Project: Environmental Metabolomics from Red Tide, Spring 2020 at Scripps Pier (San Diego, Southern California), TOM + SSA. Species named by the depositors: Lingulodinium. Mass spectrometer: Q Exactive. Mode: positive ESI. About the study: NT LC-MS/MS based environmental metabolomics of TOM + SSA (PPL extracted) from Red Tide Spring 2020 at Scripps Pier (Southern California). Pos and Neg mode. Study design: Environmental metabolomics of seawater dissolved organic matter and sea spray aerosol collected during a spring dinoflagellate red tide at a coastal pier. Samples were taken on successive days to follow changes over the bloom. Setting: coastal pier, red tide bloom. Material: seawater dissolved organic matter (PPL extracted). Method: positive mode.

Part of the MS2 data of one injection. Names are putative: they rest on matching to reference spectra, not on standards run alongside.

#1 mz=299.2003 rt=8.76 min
strong (>30%): 299.1997 [precursor]
medium (5-30%): 79.0549 [C6H7+] 81.0705 [C6H9+] 91.0547 [C7H7+] 93.0704 [C7H9+] 95.0860 [C7H11+] 105.0702 [C8H9+] 107.0858 [C8H11+] 109.1015 [C8H13+] 117.0701 [C9H9+] 119.0857 [C9H11+] 129.0700 [C10H9+] 131.0856 [C10H11+] 133.1012 [C10H13+] 143.0856 [C11H11+] 145.1012 [C11H13+] 157.1011 [C12H13+] 169.1012 [C13H13+] 171.1168 [C13H15+] 183.1168 [C14H15+] 185.1324 [C14H17+] 281.1889
-> The ion is C20H27O2+. (p = 1.00)

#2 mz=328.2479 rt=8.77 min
strong (>30%): 140.1069 [C8H14NO+] 158.1175 [C8H16NO2+] 176.1280 [C8H18NO3+]
medium (5-30%): 81.0704 95.0859 310.2373 [C18H32NO3+] 328.2479 [precursor]
weak (<5%): 98.0604 98.0968 99.0808 123.0806 [C8H11O+] 141.0909
-> Level 3: C18H33NO4 | [M+H]+ | CC(C)CC1NC(=O)CCCCCCCC(C)OC(=O)CC1O or isomer

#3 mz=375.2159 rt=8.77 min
strong (>30%): 375.2159 [precursor]
medium (5-30%): 79.0549 [C6H7+] 81.0705 [C6H9+] 91.0547 [C7H7+] 93.0704 [C7H9+] 95.0496 [C6H7O+] 95.0860 [C7H11+] 105.0703 [C8H9+] 107.0495 [C7H7O+] 107.0859 [C8H11+] 109.0651 [C7H9O+] 117.0701 [C9H9+] 119.0857 [C9H11+] 121.0650 [C8H9O+] 129.0700 [C10H9+] 131.0856 [C10H11+] 133.1012 [C10H13+] 143.0855 [C11H11+] 145.1012 [C11H13+] 147.0805 [C10H11O+] 157.1011 [C12H13+] 169.1011 [C13H13+]
-> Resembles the [M+H]+ spectrum of Bufarenogin (CC12CCC(O)CC1CCC1C2C(=O)C(O)C2(C)C(c3ccc(=O)oc3)CCC12O, m/z 417.2272); the precursor differs by -C2H2O. 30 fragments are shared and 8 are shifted. Likely C22H30O5, observed as [M+H]+. The formula is firmer than the structure.

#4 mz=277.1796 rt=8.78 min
strong (>30%): 137.0597 [C8H9O2+]
medium (5-30%): 81.0705 [C6H9+] 109.0651 [C7H9O+] 111.0444 [C6H7O2+] 147.1167 [C11H15+] 161.0960 [C11H13O+] 175.1117 [C12H15O+] 203.1794 [C15H23+] 231.1743 [C16H23O+] 277.1794 [precursor]
weak (<5%): 79.0548 93.0703 95.0860 [C7H11+] 107.0859 121.1014 125.0598 133.1012 135.1169 [C10H15+] 149.0961 151.0753 213.1637 249.1847 [C16H25O2+]
-> The ion is C17H25O3+. (p = 1.00)

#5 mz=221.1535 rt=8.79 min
strong (>30%): 121.1014 [C9H13+] 123.0806 [C8H11O+] 147.1168 [C11H15+] 163.1117 [C11H15O+] 165.0910 [C10H13O2+] 189.1274 [C13H17O+] 221.1535 [precursor]
medium (5-30%): 91.0547 [C7H7+] 93.0704 [C7H9+] 105.0703 [C8H9+] 119.0858 [C9H11+] 131.0855 [C10H11+] 133.1012 [C10H13+] 145.1012 [C11H13+] 161.0960 [C11H13O+] 161.1326 [C12H17+]
weak (<5%): 107.0859 [C8H11+] 143.0856 [C11H11+] 171.1168 [C13H15+] 174.1040 175.1119 203.1430 [C14H19O+]
-> The ion is C14H21O2+. (p = 1.00)

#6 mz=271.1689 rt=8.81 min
strong (>30%): 211.1481 [C16H19+] 271.1690 [precursor]
medium (5-30%): 81.0704 [C6H9+] 91.0547 [C7H7+] 95.0860 [C7H11+] 105.0702 [C8H9+] 117.0701 [C9H9+] 119.0857 [C9H11+] 129.0701 [C10H9+] 131.0856 [C10H11+] 141.0699 [C11H9+] 143.0855 [C11H11+] 145.1012 [C11H13+] 155.0855 [C12H11+] 157.1013 [C12H13+] 169.1011 [C13H13+] 171.1167 [C13H15+] 183.1167 [C14H15+] 209.1324 [C16H17+] 215.1066 [C14H15O2+] 225.1637 [C17H21+] 253.1582 [C18H21O+]
-> The ion is C18H23O2+. (p = 1.00)

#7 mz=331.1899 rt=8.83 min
strong (>30%): 313.1799 [C20H25O3+] 331.1888 [precursor]
medium (5-30%): 79.0548 [C6H7+] 81.0705 [C6H9+] 91.0547 [C7H7+] 93.0703 [C7H9+] 95.0496 [C6H7O+] 105.0702 [C8H9+] 107.0858 [C8H11+] 109.0651 [C7H9O+] 117.0701 [C9H9+] 119.0857 [C9H11+] 121.0650 [C8H9O+] 125.0962 [C8H13O+] 129.0699 [C10H9+] 131.0856 [C10H11+] 135.0805 [C9H11O+] 143.0855 [C11H11+] 145.1012 [C11H13+] 157.1011 [C12H13+] 161.0961 [C11H13O+] 278.1829
-> The ion is C20H27O4+. (p = 1.00)

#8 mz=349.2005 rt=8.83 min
strong (>30%): 79.0548 [C6H7+] 81.0705 [C6H9+] 83.0497 [C5H7O+] 91.0547 [C7H7+] 93.0703 [C7H9+] 105.0702 [C8H9+] 109.0651 [C7H9O+] 111.0443 [C6H7O2+] 117.0701 [C9H9+] 119.0857 [C9H11+] 129.0700 [C10H9+] 131.0856 [C10H11+] 135.0805 [C9H11O+] 143.0855 [C11H11+] 145.0648 [C10H9O+] 145.1012 [C11H13+] 157.1012 [C12H13+] 159.1168 [C12H15+] 169.1010 [C13H13+] 183.1168 [C14H15+] 229.1222 [C15H17O2+] 349.1998 [precursor]
-> The ion is C20H29O5+. (p = 1.00)

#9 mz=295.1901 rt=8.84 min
strong (>30%): 137.0597 [C8H9O2+] 277.1797 [C17H25O3+]
medium (5-30%): 81.0704 [C6H9+] 109.0651 [C7H9O+] 111.0443 [C6H7O2+] 135.1169 [C10H15+] 147.1167 [C11H15+] 149.0961 [C10H13O+] 161.0960 [C11H13O+] 175.1117 [C12H15O+] 203.1794 [C15H23+] 231.1742 [C16H23O+] 249.1848 [C16H25O2+] 295.1906 [precursor]
weak (<5%): 95.0860 [C7H11+] 107.0859 121.1014 [C9H13+] 125.0598 133.1012 [C10H13+] 163.1117 179.1066 213.1637 [C16H21+]
-> Ion C17H27O4+, likely [M+H]+ of C17H26O4; structure open. (p = 0.85)

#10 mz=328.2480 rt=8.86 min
strong (>30%): 158.1174 [C8H16NO2+] 176.1280 [C8H18NO3+] 328.2479 [precursor]
medium (5-30%): 81.0704 95.0859 140.1069 [C8H14NO+] 310.2372 [C18H32NO3+]
weak (<5%): 98.0604 99.0808 123.0806 [C8H11O+] 141.0909
-> [M+H]+ of C18H33NO4; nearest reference CC(C)CC1NC(=O)CCCCCCCC(C)OC(=O)CC1O, or a close isomer.

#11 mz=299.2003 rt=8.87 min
strong (>30%): 299.1996 [precursor]
medium (5-30%): 79.0548 [C6H7+] 81.0704 [C6H9+] 91.0547 [C7H7+] 93.0703 [C7H9+] 95.0860 [C7H11+] 105.0702 [C8H9+] 107.0858 [C8H11+] 109.1015 [C8H13+] 117.0701 [C9H9+] 119.0857 [C9H11+] 129.0700 [C10H9+] 131.0856 [C10H11+] 133.1012 [C10H13+] 143.0855 [C11H11+] 145.1012 [C11H13+] 157.1011 [C12H13+] 169.1011 [C13H13+] 171.1168 [C13H15+] 183.1167 [C14H15+] 185.1323 [C14H17+] 281.1896 [C20H25O+]
-> The ion is C20H27O2+. (p = 1.00)

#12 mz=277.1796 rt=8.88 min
strong (>30%): 137.0597 [C8H9O2+]
medium (5-30%): 81.0704 [C6H9+] 95.0860 [C7H11+] 107.0858 [C8H11+] 109.0651 [C7H9O+] 111.0443 [C6H7O2+] 147.1167 [C11H15+] 161.0960 [C11H13O+] 175.1117 [C12H15O+] 203.1793 [C15H23+] 231.1741 [C16H23O+] 277.1795 [precursor]
weak (<5%): 79.0548 93.0703 [C7H9+] 109.1015 119.0857 [C9H11+] 121.1013 [C9H13+] 133.1012 [C10H13+] 135.1168 [C10H15+] 149.0961 [C10H13O+] 213.1637 249.1846 [C16H25O2+]
-> The ion is C17H25O3+. (p = 1.00)

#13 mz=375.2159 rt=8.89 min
strong (>30%): 109.0651 [C7H9O+] 375.2151 [precursor]
medium (5-30%): 79.0548 [C6H7+] 81.0704 [C6H9+] 83.0497 91.0547 [C7H7+] 93.0703 [C7H9+] 95.0496 [C6H7O+] 95.0859 [C7H11+] 105.0702 [C8H9+] 107.0494 [C7H7O+] 117.0701 [C9H9+] 119.0857 [C9H11+] 121.0650 [C8H9O+] 129.0700 [C10H9+] 131.0856 [C10H11+] 133.1012 [C10H13+] 143.0854 [C11H11+] 145.1011 [C11H13+] 147.0803 [C10H11O+] 157.1011 [C12H13+] 169.1009 [C13H13+]
-> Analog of Bufarenogin (CC12CCC(O)CC1CCC1C2C(=O)C(O)C2(C)C(c3ccc(=O)oc3)CCC12O); mass difference -42.0106, -C2H2O. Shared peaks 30, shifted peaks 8. So [M+H]+ of C22H30O5. The scaffold is a hypothesis.

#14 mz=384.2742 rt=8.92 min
strong (>30%): 79.0548 [C6H7+] 81.0704 [C6H9+] 91.0547 [C7H7+] 93.0703 [C7H9+] 95.0860 [C7H11+] 105.0702 [C8H9+] 107.0858 [C8H11+] 109.0651 [C7H9O+] 117.0701 [C9H9+] 119.0857 [C9H11+] 121.1014 [C9H13+] 129.0700 [C10H9+] 131.0856 [C10H11+] 133.1012 [C10H13+] 139.0753 [C8H11O2+] 143.0855 [C11H11+] 145.1012 [C11H13+] 157.1011 [C12H13+] 159.1168 [C12H15+] 161.0960 [C11H13O+] 183.1167 [C14H15+] 201.1274 [C14H17O+]
-> Ion C21H38NO5+, likely [M+NH4]+ of C21H34O5; structure open. (p = 0.95)

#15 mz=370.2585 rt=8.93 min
strong (>30%): 81.0705 [C6H9+] 83.0861 [C6H11+] 93.0703 [C7H9+] 95.0496 [C6H7O+] 95.0860 [C7H11+] 107.0859 [C8H11+] 109.0651 [C7H9O+] 109.1015 [C8H13+] 131.0856 [C10H11+] 135.0805 [C9H11O+] 149.0961 [C10H13O+] 165.1273 [C11H17O+]
medium (5-30%): 85.0653 [C5H9O+] 91.0547 [C7H7+] 105.0702 [C8H9+] 113.0600 [C6H9O2+] 119.0857 [C9H11+] 123.0806 [C8H11O+] 133.1013 [C10H13+] 153.0910 [C9H13O2+] 171.1015 [C9H15O3+] 180.1144 [C11H16O2+•]
-> Ion C20H36NO5+, likely [M+NH4]+ of C20H32O5; structure open. (p = 0.95)

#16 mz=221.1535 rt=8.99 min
strong (>30%): 121.1014 [C9H13+] 123.0807 [C8H11O+] 147.1168 [C11H15+] 163.1117 [C11H15O+] 165.0910 [C10H13O2+] 189.1274 [C13H17O+] 221.1534 [precursor]
medium (5-30%): 105.0703 [C8H9+] 119.0858 [C9H11+] 131.0857 [C10H11+] 145.1012 [C11H13+] 161.0961 [C11H13O+] 161.1325 [C12H17+] 171.1169 [C13H15+] 175.1118 [C12H15O+]
weak (<5%): 91.0547 [C7H7+] 93.0704 107.0859 133.1012 [C10H13+] 147.0808 174.1040 203.1066
-> The ion is C14H21O2+. (p = 1.00)

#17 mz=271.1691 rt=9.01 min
strong (>30%): 117.0701 [C9H9+] 143.0856 [C11H11+] 169.1012 [C13H13+] 211.1480 [C16H19+] 271.1691 [precursor]
medium (5-30%): 91.0547 [C7H7+] 93.0704 [C7H9+] 95.0860 [C7H11+] 105.0703 [C8H9+] 119.0857 [C9H11+] 129.0700 [C10H9+] 131.0856 [C10H11+] 141.0698 [C11H9+] 145.1012 [C11H13+] 155.0855 [C12H11+] 157.1012 [C12H13+] 171.1169 [C13H15+] 183.1169 [C14H15+] 209.1324 [C16H17+] 225.1638 [C17H21+] 235.1478 [C18H19+] 253.1586 [C18H21O+]
-> The ion is C18H23O2+. (p = 1.00)

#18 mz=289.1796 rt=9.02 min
strong (>30%): 149.0598 [C9H9O2+] 271.1692 [C18H23O2+] 289.1796 [precursor]
medium (5-30%): 79.0549 [C6H7+] 81.0705 [C6H9+] 91.0547 [C7H7+] 93.0704 [C7H9+] 95.0860 [C7H11+] 105.0702 [C8H9+] 107.0495 [C7H7O+] 107.0856 [C8H11+] 109.0651 [C7H9O+] 117.0701 [C9H9+] 119.0857 [C9H11+] 121.1014 [C9H13+] 131.0856 [C10H11+] 145.1012 [C11H13+] 149.0961 [C10H13O+] 157.1012 [C12H13+] 167.1067 191.1066 229.1585
-> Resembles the [M+H-H2O]+ spectrum of FA 18:4+1O (CCC=CCC1C(=O)C=CC1CCCCCCCC(=O)O, m/z 275.2006); the precursor differs by +O -H2. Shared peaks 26, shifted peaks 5. That gives C18H25O3+. The scaffold is a hypothesis.

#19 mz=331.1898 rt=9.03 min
strong (>30%): 331.1901 [precursor]
medium (5-30%): 79.0549 [C6H7+] 81.0705 [C6H9+] 91.0548 [C7H7+] 93.0704 [C7H9+] 95.0860 [C7H11+] 105.0703 [C8H9+] 107.0859 [C8H11+] 109.0651 [C7H9O+] 111.0444 117.0700 [C9H9+] 119.0857 [C9H11+] 121.0650 [C8H9O+] 129.0700 [C10H9+] 131.0857 [C10H11+] 133.1013 [C10H13+] 135.0805 [C9H11O+] 143.0856 [C11H11+] 145.1012 [C11H13+] 157.1013 [C12H13+] 169.1012 [C13H13+] 313.1808
-> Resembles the [M+H]+ spectrum of 9-hydroxy-1,4a-dimethyl-7-propan-2-yl-2,3,4,9,10,10a-hexahydrophenanthrene-1-carboxylic acid (CC(C)c1ccc2c(c1)C(O)CC1C(C)(C(=O)O)CCCC21C, m/z 317.2111); the precursor differs by +O -H2. 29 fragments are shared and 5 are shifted. Likely C20H26O4, observed as [M+H]+. Treat the relationship as a lead only.

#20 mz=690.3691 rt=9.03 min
strong (>30%): 85.0290 [C4H5O2+] 93.0704 [C7H9+] 105.0702 [C8H9+] 119.0858 [C9H11+] 131.0856 [C10H11+] 133.1013 [C10H13+] 145.1012 [C11H13+] 159.1169 [C12H15+] 173.1325 [C13H17+] 215.1794 [C16H23+] 229.1948 [C17H25+] 239.1793 [C18H23+] 257.1899 [C18H25O+]
medium (5-30%): 81.0705 [C6H9+] 91.0395 [C3H7O3+] 91.0547 [C7H7+] 95.0860 [C7H11+] 117.0701 [C9H9+] 121.1014 [C9H13+] 147.1168 [C11H15+] 169.1012 [C13H13+] 213.1637 [C16H21+]
-> The ion is C33H56NO14+. Likely class: Glycerolipids. (p = 0.99)

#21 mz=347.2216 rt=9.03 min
strong (>30%): 81.0705 [C6H9+] 91.0547 [C7H7+] 93.0704 [C7H9+] 101.0601 [C5H9O2+] 105.0703 [C8H9+] 119.0858 [C9H11+] 129.0549 [C6H9O3+] 131.0856 [C10H11+] 133.1012 [C10H13+] 145.1012 [C11H13+] 157.1012 [C12H13+] 159.1170 [C12H15+] 173.1326 [C13H17+] 191.0703 [C11H11O3+] 255.1742 [C18H23O+] 283.1692 [C19H23O2+] 311.1639 347.2215 [precursor]
medium (5-30%): 117.0702 [C9H9+] 143.0856 [C11H11+] 171.1168 [C13H15+] 209.0804 [C11H13O4+]
-> The ion is C21H31O4+. (p = 0.99)

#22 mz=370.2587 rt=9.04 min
strong (>30%): 83.0861 [C6H11+] 93.0704 [C7H9+] 95.0496 [C6H7O+] 95.0860 [C7H11+] 107.0859 [C8H11+] 109.0651 [C7H9O+] 109.1015 [C8H13+] 131.0856 [C10H11+] 135.0805 [C9H11O+] 149.0961 [C10H13O+] 165.1274 [C11H17O+]
medium (5-30%): 81.0705 [C6H9+] 85.0654 [C5H9O+] 91.0547 [C7H7+] 105.0702 [C8H9+] 113.0601 [C6H9O2+] 119.0857 [C9H11+] 123.0807 [C8H11O+] 133.1012 [C10H13+] 145.1012 [C11H13+] 153.0911 [C9H13O2+] 171.1015 [C9H15O3+]
-> Ion C20H36NO5+, likely [M+NH4]+ of C20H32O5; structure open. (p = 0.95)

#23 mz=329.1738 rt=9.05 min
strong (>30%): 149.0598 [C9H9O2+] 191.0702 [C11H11O3+] 311.1645 [C20H23O3+] 329.1737 [precursor]
medium (5-30%): 81.0705 [C6H9+] 91.0547 [C7H7+] 93.0704 [C7H9+] 117.0702 [C9H9+] 119.0858 [C9H11+] 121.0651 [C8H9O+] 131.0857 [C10H11+] 133.1012 [C10H13+] 135.0805 [C9H11O+] 145.1012 [C11H13+] 157.1012 [C12H13+] 163.0753 [C10H11O2+] 165.0524 223.1480 [C17H19+] 265.1587 [C19H21O+] 269.1536 [C18H21O2+] 283.1691 [C19H23O2+] 293.1535 [C20H21O2+]
-> The ion is C20H25O4+. (p = 1.00)

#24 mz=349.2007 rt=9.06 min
strong (>30%): 79.0548 [C6H7+] 81.0705 [C6H9+] 91.0547 [C7H7+] 93.0703 [C7H9+] 95.0860 [C7H11+] 105.0703 [C8H9+] 107.0859 [C8H11+] 109.0651 [C7H9O+] 117.0701 [C9H9+] 119.0858 [C9H11+] 121.1014 [C9H13+] 131.0856 [C10H11+] 133.1012 [C10H13+] 135.0805 [C9H11O+] 145.1012 [C11H13+] 159.1169 [C12H15+] 173.1326 [C13H17+] 183.1169 [C14H15+] 215.1794 239.1793 257.1898 349.1985 [precursor]
-> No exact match. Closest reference: 3-HYDROXY-4-(SUCCIN-2-YL)-CARYOLANE delta-LACTONE, CC12CCC3C(CC3(C)C)C3(C1)OC(=O)CC(C(=O)O)C3CC2 ([M+H]+ 321.2060), shifted by +27.9949 (+CO). 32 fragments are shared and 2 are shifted. Formula C20H28O5, [M+H]+. Treat the relationship as a lead only.

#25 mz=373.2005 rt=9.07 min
strong (>30%): 135.0806 [C9H11O+] 373.1989 [precursor]
medium (5-30%): 79.0549 [C6H7+] 81.0705 [C6H9+] 91.0548 [C7H7+] 93.0704 [C7H9+] 95.0496 [C6H7O+] 105.0703 [C8H9+] 107.0495 [C7H7O+] 107.0859 [C8H11+] 109.0652 [C7H9O+] 117.0701 [C9H9+] 119.0858 [C9H11+] 121.0651 [C8H9O+] 129.0701 [C10H9+] 131.0857 [C10H11+] 143.0856 [C11H11+] 145.1013 [C11H13+] 147.0804 [C10H11O+] 159.0805 [C11H11O+] 163.0754 [C10H11O2+] 355.1895
-> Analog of Canrenoic acid (CC12CCC(=O)C=C1C=CC1C2CCC2(C)C1CCC2(O)CCC(=O)O); mass difference +13.9793, +O -H2. (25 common, 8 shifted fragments) So [M+H]+ of C22H28O5. Treat the relationship as a lead only.
